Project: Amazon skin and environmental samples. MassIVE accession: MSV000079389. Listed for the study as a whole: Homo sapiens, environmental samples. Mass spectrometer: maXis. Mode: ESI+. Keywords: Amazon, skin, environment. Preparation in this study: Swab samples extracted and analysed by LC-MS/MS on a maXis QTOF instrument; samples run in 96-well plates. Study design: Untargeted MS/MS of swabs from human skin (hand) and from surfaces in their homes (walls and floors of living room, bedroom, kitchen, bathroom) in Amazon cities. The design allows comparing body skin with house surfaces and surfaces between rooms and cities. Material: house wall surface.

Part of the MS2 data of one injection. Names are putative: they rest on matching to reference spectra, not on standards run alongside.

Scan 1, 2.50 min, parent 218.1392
[99.0425, 115]; [155.1072, 104] C9H15O2+ loss of CH5NO2; [165.0919, 112] C10H13O2+ loss of 2 H2O + NH3; [173.0902, 162]; [181.0988, 139]; [181.1186, 160]; [183.1024, 1000] C10H15O3+ loss of H2O + NH3; [189.0917, 118]; [199.1092, 100]; [201.1131, 168] C10H17O4+ loss of NH3
Interpretation: The ion is C10H20NO4+. Confidence 0.99.

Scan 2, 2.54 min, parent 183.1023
[95.0852, 142] C7H11+ loss of C3H4O3; [123.0436, 92] C7H7O2+ loss of C3H8O; [123.0805, 157] C8H11O+ loss of C2H4O2; [125.0596, 271] C7H9O2+ loss of C3H6O; [137.0950, 191]; [155.1062, 141] C9H15O2+ loss of CO; [156.1382, 128]; [165.0920, 475] C10H13O2+ loss of H2O; [166.0942, 92]; [183.1023, 1000] precursor
Interpretation: C10H15O3+; most likely C10H14O3 as [M+H]+. No structure assigned. Confidence 0.90.

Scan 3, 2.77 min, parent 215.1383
[95.0868, 75]; [137.0968, 187] C9H13O+ loss of CH6N2O2; [154.1229, 761] C9H16NO+ loss of CH3NO2; [155.1059, 78] C9H15O2+ loss of CH4N2O; [155.1248, 121]; [172.1333, 1000] C9H18NO2+ loss of HNCO; [173.1347, 132]; [197.1283, 347] C10H17N2O2+ loss of H2O; [199.1073, 70] C9H15N2O3+ loss of CH4; [215.1346, 177]
Interpretation: C10H19N2O3+; most likely C10H18N2O3 as [M+H]+. No structure assigned. Confidence 0.95.
Structure candidates for C10H18N2O3 [M+H]+, most likely first: Dethiobiotin, CC1NC(=O)NC1CCCCCC(=O)O (0.37); 2-[1-[(carbamoylamino)methyl]cyclohexyl]acetic acid, NC(=O)NCC1(CC(=O)O)CCCCC1 (0.16); none of these (0.47)

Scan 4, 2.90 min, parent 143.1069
[83.0856, 220] C6H11+ loss of C2H4O2; [85.0618, 108]; [91.0603, 122]; [97.1022, 362] C7H13+ loss of CH2O2; [98.1046, 92]; [107.0873, 107]; [124.8409, 85]; [125.0959, 400] C8H13O+ loss of H2O; [126.1035, 223]; [143.1066, 1000] precursor
Interpretation: C8H15O2+; most likely C8H14O2 as [M+H]+. No structure assigned. Confidence 0.94.
Structure candidates for C8H14O2 [M+H]+, most likely first: gamma-Octanolactone, CCCCC1CCC(=O)O1 (0.09); CCCC1CCCC(=O)O1 (0.04); none of these (0.87)

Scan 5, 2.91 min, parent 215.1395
[95.0866, 34]; [109.1013, 72] C8H13+ loss of C2H6N2O3; [137.0963, 165] C9H13O+ loss of CH6N2O2; [154.1227, 1000] C9H16NO+ loss of CH3NO2; [155.1045, 32]; [155.1256, 112]; [172.1338, 999] C9H18NO2+ loss of HNCO; [173.1365, 146]; [197.1281, 274] C10H17N2O2+ loss of H2O; [215.1377, 253] precursor
Interpretation: The ion is C10H19N2O3+. Confidence 1.00.

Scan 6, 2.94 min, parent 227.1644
[123.0798, 334] C8H11O+ loss of C5H12O2; [127.1121, 877] C8H15O+ loss of C5H8O2; [133.1031, 257]; [151.1108, 441] C10H15O+ loss of C3H8O2; [173.1310, 277]; [191.1436, 250] C13H19O+ loss of 2 H2O; [209.1210, 254]; [209.1535, 1000] C13H21O2+ loss of H2O; [210.1553, 323]; [227.1665, 413] precursor
Interpretation: The ion is C13H23O3+. Confidence 1.00.

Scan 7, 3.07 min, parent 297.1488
[123.0769, 146]; [199.0764, 275] C13H11O2+ loss of C6H10O; [211.0747, 892] C14H11O2+ loss of C5H10O; [212.0811, 146]; [225.0905, 174] C15H13O2+ loss of C4H8O; [237.0899, 298] C16H13O2+ loss of C3H8O; [241.0840, 154]; [279.1385, 1000] C19H19O2+ loss of H2O; [280.1467, 214] C19H20O2+•; [297.1526, 234]
Interpretation: C19H21O3+; most likely C19H20O3 as [M+H]+. No structure assigned. Confidence 0.93.
Structure candidates for C19H20O3 [M+H]+, most likely first: Acerogenin L, O=C1CCCCc2ccc(cc2)Oc2cc(ccc2O)CC1 (0.11); Oc1ccc2cc1Oc1ccc(cc1)CCC(O)CCC=C2 (in silico) (0.05); none of these (0.84)

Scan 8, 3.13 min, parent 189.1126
[97.0284, 103] C5H5O2+ loss of C4H12O2; [97.1008, 391] C7H13+ loss of C2H4O4; [99.0828, 120]; [125.0977, 656]; [126.0968, 100]; [153.0918, 148] C9H13O2+ loss of 2 H2O; [158.0772, 109]; [170.1183, 148]; [171.1013, 1000] C9H15O3+ loss of H2O; [189.1119, 923] precursor
Interpretation: The ion is C9H17O4+. Confidence 1.00.
Structure candidates for C9H16O4 [M+H]+, most likely first: Azelaic acid, O=C(O)CCCCCCCC(=O)O (0.24); none of these (0.76)

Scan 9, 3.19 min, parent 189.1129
[97.1013, 294] C7H13+ loss of C2H4O4; [107.0861, 85] C8H11+ loss of CH6O4; [125.0970, 503] C8H13O+ loss of CH2O2 + H2O; [126.0990, 69]; [135.0803, 60] C9H11O+ loss of 3 H2O; [143.1090, 70]; [153.0897, 64]; [171.1027, 702] C9H15O3+ loss of H2O; [172.1045, 91]; [189.1128, 1000] precursor
Interpretation: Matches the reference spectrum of Azelaic acid. Formula C9H16O4, ion [M+H]+, structure O=C(O)CCCCCCCC(=O)O.

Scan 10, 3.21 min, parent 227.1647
[109.1006, 277] C8H13+ loss of C5H10O3; [123.0808, 256] C8H11O+ loss of C5H12O2; [125.0959, 123] C8H13O+ loss of C5H10O2; [127.1124, 458] C8H15O+ loss of C5H8O2; [151.1120, 247] C10H15O+ loss of C3H8O2; [169.1221, 125] C10H17O2+ loss of C3H6O; [191.1435, 206] C13H19O+ loss of 2 H2O; [209.1542, 1000] C13H21O2+ loss of H2O; [210.1579, 123]; [227.1639, 638] precursor
Interpretation: The ion is C13H23O3+. Confidence 1.00.

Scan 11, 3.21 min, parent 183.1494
[95.0510, 50]; [99.0429, 42]; [123.0806, 104] C8H11O+ loss of C2H8N2; [125.0584, 57]; [156.1385, 1000] C9H18NO+ loss of HCN; [157.1415, 94]; [159.0711, 52]; [160.0731, 52]; [165.0927, 74]; [183.1487, 682] precursor
Interpretation: C10H19N2O+; most likely C10H18N2O as [M+H]+. No structure assigned. Confidence 0.91.

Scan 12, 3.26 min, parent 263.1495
[97.1017, 161] C7H13+ loss of C5H10O6; [125.0966, 176] C8H13O+ loss of C4H10O5; [127.1115, 98] C8H15O+ loss of C4H8O5; [171.1015, 375] C9H15O3+ loss of C3H8O3; [173.0595, 197]; [189.1127, 366] C9H17O4+ loss of C3H6O2; [209.1564, 112]; [227.1283, 864] C12H19O4+ loss of 2 H2O; [227.1649, 335]; [245.1395, 1000] C12H21O5+ loss of H2O
Interpretation: C12H23O6+; most likely C12H22O6 as [M+H]+. No structure assigned. Confidence 0.94.

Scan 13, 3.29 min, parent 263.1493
[97.1021, 133] C7H13+ loss of C5H10O6; [125.0964, 364] C8H13O+ loss of C4H10O5; [171.1009, 240] C9H15O3+ loss of C3H8O3; [189.1120, 271] C9H17O4+ loss of C3H6O2; [209.1533, 112]; [227.1283, 1000] C12H19O4+ loss of 2 H2O; [227.1620, 93]; [228.1309, 128]; [245.1395, 913] C12H21O5+ loss of H2O; [246.1433, 161]
Interpretation: C12H23O6+; most likely C12H22O6 as [M+H]+. No structure assigned. Confidence 0.97.

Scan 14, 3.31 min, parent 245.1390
[97.1019, 106] C7H13+ loss of C5H8O5; [107.0849, 78] C8H11+ loss of C4H10O5; [125.0961, 259] C8H13O+ loss of C4H8O4; [171.1001, 156]; [172.0991, 102]; [189.1124, 161] C9H17O4+ loss of C3H4O; [209.1160, 65] C12H17O3+ loss of 2 H2O; [227.1275, 228] C12H19O4+ loss of H2O; [228.1281, 54]; [245.1385, 1000] precursor
Interpretation: The ion is C12H21O5+. Confidence 0.96.
Structure candidates for C12H20O5 [M+H]+, most likely first: CCC1(C)OC(OC(C)=O)C(OC(C)=O)C1C (0.05); CCC1OC(OC(C)=O)C(OC(C)=O)C1(C)C (0.05); methyl 5-acetyloxy-3,4,6-trimethyloxane-2-carboxylate, COC(=O)C1OC(C)C(OC(C)=O)C(C)C1C (0.04); none of these (0.86)

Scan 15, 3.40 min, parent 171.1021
[83.0853, 400] C6H11+ loss of C3H4O3; [97.1010, 851] C7H13+ loss of C2H2O3; [107.0848, 202] C8H11+ loss of CH2O2 + H2O; [125.0958, 1000] C8H13O+ loss of CH2O2; [126.0991, 221]; [135.0797, 88] C9H11O+ loss of 2 H2O; [143.1072, 170] C8H15O2+ loss of CO; [153.0907, 198] C9H13O2+ loss of H2O; [155.1071, 112]; [171.0999, 136] precursor
Interpretation: The ion is C9H15O3+. Confidence 1.00.

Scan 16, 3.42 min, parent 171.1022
[81.0705, 119] C6H9+ loss of C3H6O3; [83.0858, 212] C6H11+ loss of C3H4O3; [91.0527, 110]; [97.1008, 540] C7H13+ loss of C2H2O3; [98.1045, 97]; [107.0853, 224] C8H11+ loss of CH2O2 + H2O; [125.0959, 1000] C8H13O+ loss of CH2O2; [135.0817, 158]; [155.1066, 91]; [171.1011, 198] precursor
Interpretation: The ion is C9H15O3+. Confidence 1.00.
Structure candidates for C9H14O3 [M+H]+, most likely first: 3-butyl-3-methyloxolane-2,5-dione, CCCCC1(C)CC(=O)OC1=O (0.06); 4-butyloxane-2,6-dione, CCCCC1CC(=O)OC(=O)C1 (0.04); none of these (0.90)

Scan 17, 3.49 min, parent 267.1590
[99.0431, 79] C5H7O2+ loss of C10H16O2; [125.0980, 72]; [167.1062, 67] C10H15O2+ loss of C5H8O2; [189.1280, 67] C13H17O+ loss of C2H6O3; [209.1169, 379] C12H17O3+ loss of C3H6O; [231.1385, 71] C15H19O2+ loss of 2 H2O; [249.1102, 67]; [249.1494, 362] C15H21O3+ loss of H2O; [250.1510, 88]; [267.1577, 1000] precursor
Interpretation: The ion is C15H23O4+. Possibly formed in the source. Confidence 0.99.

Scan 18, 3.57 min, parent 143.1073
[83.0855, 187] C6H11+ loss of C2H4O2; [97.1005, 438] C7H13+ loss of CH2O2; [97.9687, 97]; [98.1023, 126]; [107.0872, 121]; [108.0894, 119]; [125.0962, 1000] C8H13O+ loss of H2O; [126.0968, 128]; [143.1072, 604] precursor
Interpretation: C8H15O2+; most likely C8H14O2 as [M+H]+. No structure assigned. Confidence 0.98.
Structure candidates for C8H14O2 [M+H]+, most likely first: CCCC1CCCC(=O)O1 (0.21); gamma-Octanolactone, CCCCC1CCC(=O)O1 (0.12); none of these (0.67)

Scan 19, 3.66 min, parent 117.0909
[75.0439, 75] C3H7O2+ loss of C3H6; [83.0475, 25]; [87.0445, 65] C4H7O2+ loss of C2H6; [89.0596, 179] C4H9O2+ loss of C2H4; [89.0943, 11]; [90.0625, 27]; [117.0911, 1000] precursor
Interpretation: C6H13O2+; most likely C6H12O2 as [M+H]+. No structure assigned. Likely class: Fatty Acyls. Confidence 0.99.
Structure candidates for C6H12O2 [M+H]+, most likely first: hexanoate, CCCCCC(=O)O (0.37); 4-Methylvaleric acid, CC(C)CCC(=O)O (0.07); 2-Methylvaleric Acid, CCCC(C)C(=O)O (0.04); 2,2-dimethylbutyric acid, CCC(C)(C)C(=O)O (0.03); 2-ethylbutyric acid, CCC(CC)C(=O)O (0.03); none of these (0.46)

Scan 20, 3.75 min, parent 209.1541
[99.0449, 138] C5H7O2+ loss of C8H14; [109.0645, 146] C7H9O+ loss of C6H12O; [133.1012, 305] C10H13+ loss of C3H8O2; [134.1030, 144]; [149.1323, 155] C11H17+ loss of C2H4O2; [153.0908, 339] C9H13O2+ loss of C4H8; [165.1293, 209]; [191.1440, 349] C13H19O+ loss of H2O; [193.1597, 146]; [209.1547, 1000] precursor
Interpretation: The ion is C13H21O2+. Confidence 1.00.

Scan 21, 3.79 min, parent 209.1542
[99.0798, 178] C6H11O+ loss of C7H10O; [107.0860, 178] C8H11+ loss of C5H10O2; [127.0732, 168]; [133.1019, 286] C10H13+ loss of C3H8O2; [135.1173, 164] C10H15+ loss of C3H6O2; [137.0958, 212] C9H13O+ loss of C4H8O; [153.0912, 282] C9H13O2+ loss of C4H8; [165.1274, 587] C11H17O+ loss of C2H4O; [191.1430, 280] C13H19O+ loss of H2O; [209.1537, 1000] precursor
Interpretation: The ion is C13H21O2+. Confidence 1.00.

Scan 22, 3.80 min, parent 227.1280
[109.1020, 430] C8H13+ loss of C4H6O4; [127.0754, 1000] C7H11O2+ loss of C5H8O2; [127.1100, 326]; [133.1006, 160] C10H13+ loss of C2H6O4; [151.1125, 177] C10H15O+ loss of C2H4O3; [153.0892, 292]; [163.1119, 417] C11H15O+ loss of CH2O2 + H2O; [209.1166, 284] C12H17O3+ loss of H2O; [209.1529, 563]; [227.1277, 877] precursor
Interpretation: C12H19O4+; most likely C12H18O4 as [M+H]+. No structure assigned. Confidence 0.90.

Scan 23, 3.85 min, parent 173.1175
[95.0856, 761] C7H11+ loss of C2H6O3; [101.0624, 147]; [109.0610, 143]; [109.1035, 155]; [113.0597, 143] C6H9O2+ loss of C3H8O; [113.0958, 567] C7H13O+ loss of C2H4O2; [119.0861, 263] C9H11+ loss of 3 H2O; [137.0957, 668] C9H13O+ loss of 2 H2O; [155.1062, 1000] C9H15O2+ loss of H2O; [156.1086, 129]
Interpretation: C9H17O3+; most likely C9H16O3 as [M+H]+. No structure assigned. Confidence 0.88.

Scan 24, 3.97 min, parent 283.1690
[107.0495, 1000] C7H7O+ loss of C12H16O; [108.0522, 69]; [133.0663, 65]; [147.0810, 47] C10H11O+ loss of C9H12O; [163.0752, 44] C10H11O2+ loss of C9H12; [189.1282, 279] C13H17O+ loss of C6H6O; [190.1333, 42]; [265.1404, 61]; [267.1571, 77]; [283.1682, 361] precursor
Interpretation: The ion is C19H23O2+. Confidence 1.00.
Structure candidates for C19H24O3 [M+H-H2O]+, most likely first: Centrolobol, Oc1ccc(CCCCC(O)CCc2ccc(O)cc2)cc1 (0.10); none of these (0.90)

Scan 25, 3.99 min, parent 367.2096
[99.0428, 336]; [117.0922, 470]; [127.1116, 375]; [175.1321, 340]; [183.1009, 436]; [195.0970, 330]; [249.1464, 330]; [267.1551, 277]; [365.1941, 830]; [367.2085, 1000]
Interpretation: Not annotated.

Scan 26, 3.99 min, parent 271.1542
[97.0651, 181] C6H9O+ loss of C8H14O4; [109.1008, 178] C8H13+ loss of C6H10O5; [127.0765, 211]; [171.1178, 503] C13H15+ loss of CH8O5; [189.1270, 309] C13H17O+ loss of CH6O4; [207.1381, 940] C13H19O2+ loss of CH2O2 + H2O; [217.1226, 585] C14H17O2+ loss of 3 H2O; [235.1331, 1000] C14H19O3+ loss of 2 H2O; [236.1388, 208]; [253.1451, 235] C14H21O4+ loss of H2O
Interpretation: C14H23O5+; most likely C14H22O5 as [M+H]+. No structure assigned. Confidence 0.71.

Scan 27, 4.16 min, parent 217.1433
[93.0690, 210] C7H9+ loss of C4H12O4; [95.0862, 347] C7H11+ loss of C4H10O4; [107.0851, 155] C8H11+ loss of C3H10O4; [133.1007, 132] C10H13+ loss of CH8O4; [135.1160, 701] C10H15+ loss of CH6O4; [153.1280, 470] C10H17O+ loss of CH2O2 + H2O; [171.1337, 215]; [181.1232, 247] C11H17O2+ loss of 2 H2O; [199.1339, 390] C11H19O3+ loss of H2O; [217.1446, 1000] precursor
Interpretation: The ion is C11H21O4+. Confidence 0.99.

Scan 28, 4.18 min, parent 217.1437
[93.0700, 50] C7H9+ loss of C4H12O4; [107.0843, 79]; [109.1010, 50] C8H13+ loss of C3H8O4; [135.1165, 154] C10H15+ loss of CH6O4; [136.1197, 33]; [153.1275, 120] C10H17O+ loss of CH2O2 + H2O; [163.1121, 50] C11H15O+ loss of 3 H2O; [181.1214, 51] C11H17O2+ loss of 2 H2O; [199.1335, 184] C11H19O3+ loss of H2O; [217.1448, 1000] precursor
Interpretation: C11H20O4, seen as [M+H]+; assigned to Undecanedioic acid, O=C(O)CCCCCCCCCC(=O)O. Confidence 1.00.
Structure candidates for C11H20O4 [M+H]+, most likely first: Undecanedioic acid, O=C(O)CCCCCCCCCC(=O)O (1.00); none of these (0.00)

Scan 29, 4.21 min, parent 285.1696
[117.0757, 132]; [137.0951, 168] C9H13O+ loss of C6H12O4; [181.1015, 164] C14H13+ loss of CH12O5; [187.1485, 189] C14H19+ loss of CH6O5; [203.1418, 200] C14H19O+ loss of CH6O4; [213.1270, 199] C15H17O+ loss of H8O4; [221.1534, 201] C14H21O2+ loss of CH2O2 + H2O; [231.1366, 346] C15H19O2+ loss of 3 H2O; [249.1484, 1000] C15H21O3+ loss of 2 H2O; [250.1538, 207]
Interpretation: C15H25O5+; most likely C15H24O5 as [M+H]+. No structure assigned. Confidence 0.90.

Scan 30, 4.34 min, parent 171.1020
[93.0691, 141] C7H9+ loss of C2H6O3; [99.0443, 336] C5H7O2+ loss of C4H8O; [101.0228, 388] C4H5O3+ loss of C5H10; [107.0856, 240] C8H11+ loss of CH2O2 + H2O; [111.0435, 169] C6H7O2+ loss of C3H8O; [125.0961, 190] C8H13O+ loss of CH2O2; [131.1043, 89]; [135.0808, 97] C9H11O+ loss of 2 H2O; [153.0914, 133] C9H13O2+ loss of H2O; [171.1015, 1000] precursor
Interpretation: The ion is C9H15O3+. Confidence 1.00.

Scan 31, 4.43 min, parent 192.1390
[91.0554, 14]; [100.0759, 10] C5H10NO+ loss of C7H8; [119.0491, 215] C8H7O+ loss of C4H11N; [120.0515, 23]; [175.1109, 8]; [192.1391, 1000] precursor
Interpretation: The ion is C12H18NO+. Confidence 1.00.

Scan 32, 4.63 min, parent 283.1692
[107.0492, 1000] C7H7O+ loss of C12H16O; [108.0525, 93]; [109.0652, 65] C7H9O+ loss of C12H14O; [133.0666, 66]; [147.0810, 107] C10H11O+ loss of C9H12O; [149.0227, 63]; [189.1283, 201] C13H17O+ loss of C6H6O; [190.1334, 86]; [247.1326, 73]; [283.1706, 931] precursor
Interpretation: The ion is C19H23O2+. Confidence 0.96.

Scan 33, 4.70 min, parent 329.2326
[139.1123, 213] C9H15O+ loss of C9H18O4; [155.1052, 208]; [157.1221, 423] C9H17O2+ loss of C9H16O3; [211.1335, 386] C12H19O3+ loss of C6H14O2; [275.2013, 250] C18H27O2+ loss of 3 H2O; [293.2120, 1000] C18H29O3+ loss of 2 H2O; [295.2262, 550]; [311.2205, 539] C18H31O4+ loss of H2O; [312.2227, 280]; [329.2332, 232] precursor
Interpretation: C18H33O5+; most likely C18H32O5 as [M+H]+. No structure assigned. Confidence 0.81.

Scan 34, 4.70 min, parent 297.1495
[107.0497, 1000] C7H7O+ loss of C12H14O2; [108.0518, 165]; [133.0636, 236]; [133.1045, 82]; [155.1046, 80]; [191.1027, 86]; [261.1870, 109]; [275.2577, 73]; [277.2183, 93]; [297.1508, 97] precursor
Interpretation: The ion is C19H21O3+. Confidence 1.00.

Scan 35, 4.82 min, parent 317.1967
[101.0600, 302] C5H9O2+; [111.0440, 363] C6H7O2+; [129.0550, 1000] C6H9O3+ loss of C10H20O3; [135.1169, 184] C10H15+ loss of C6H14O6; [147.0652, 141] C6H11O4+ loss of C10H18O2; [153.1274, 274] C10H17O+ loss of C6H12O5; [171.1395, 530]; [281.1754, 227] C16H25O4+ loss of 2 H2O; [299.1866, 870] C16H27O5+ loss of H2O; [300.1888, 102]
Interpretation: C16H29O6+; most likely C16H28O6 as [M+H]+. No structure assigned. Confidence 0.97.
Structure candidates for C16H28O6 [M+H]+, most likely first: O=C(O)CCCCCCCCCOC(=O)CCCCC(=O)O (in silico) (0.13); CCCCCCCC(CC(=O)O)OC(=O)CCCCC(=O)O (in silico) (0.04); 2-hydroxy-2-(5-hydroxynonan-5-yl)-1,3-dioxonane-4,9-dione, CCCCC(O)(CCCC)C1(O)OC(=O)CCCCC(=O)O1 (0.04); none of these (0.79)

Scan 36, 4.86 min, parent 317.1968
[101.0597, 325] C5H9O2+; [111.0436, 553] C6H7O2+; [129.0555, 890] C6H9O3+ loss of C10H20O3; [135.1172, 199] C10H15+ loss of C6H14O6; [147.0646, 199] C6H11O4+ loss of C10H18O2; [153.1272, 440] C10H17O+ loss of C6H12O5; [171.1382, 891] C10H19O2+ loss of C6H10O4; [281.1752, 589] C16H25O4+ loss of 2 H2O; [299.1855, 1000] C16H27O5+ loss of H2O; [300.1899, 181]
Interpretation: C16H29O6+; most likely C16H28O6 as [M+H]+. No structure assigned. Confidence 0.96.
Structure candidates for C16H28O6 [M+H]+, most likely first: O=C(O)CCCCCCCCCOC(=O)CCCCC(=O)O (in silico) (0.13); CCCCCCCC(CC(=O)O)OC(=O)CCCCC(=O)O (in silico) (0.04); 2-hydroxy-2-(5-hydroxynonan-5-yl)-1,3-dioxonane-4,9-dione, CCCCC(O)(CCCC)C1(O)OC(=O)CCCCC(=O)O1 (0.04); none of these (0.79)

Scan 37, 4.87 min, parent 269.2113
[81.0702, 166] C6H9+ loss of C10H20O3; [95.0848, 214] C7H11+ loss of C9H18O3; [109.1004, 153] C8H13+ loss of C8H16O3; [139.1105, 151]; [149.1290, 118]; [233.1912, 106] C16H25O+ loss of 2 H2O; [251.1618, 194]; [251.2018, 1000] C16H27O2+ loss of H2O; [252.2038, 248]; [269.2111, 688] precursor
Interpretation: The ion is C16H29O3+. Confidence 0.97.

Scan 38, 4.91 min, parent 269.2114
[107.0878, 83]; [111.0788, 73]; [125.0943, 115]; [135.1189, 128]; [149.1366, 79]; [251.1627, 115]; [251.2006, 1000] C16H27O2+ loss of H2O; [252.2068, 126]; [267.1566, 79]; [269.2079, 418] precursor
Interpretation: The ion is C16H29O3+. Confidence 0.98.
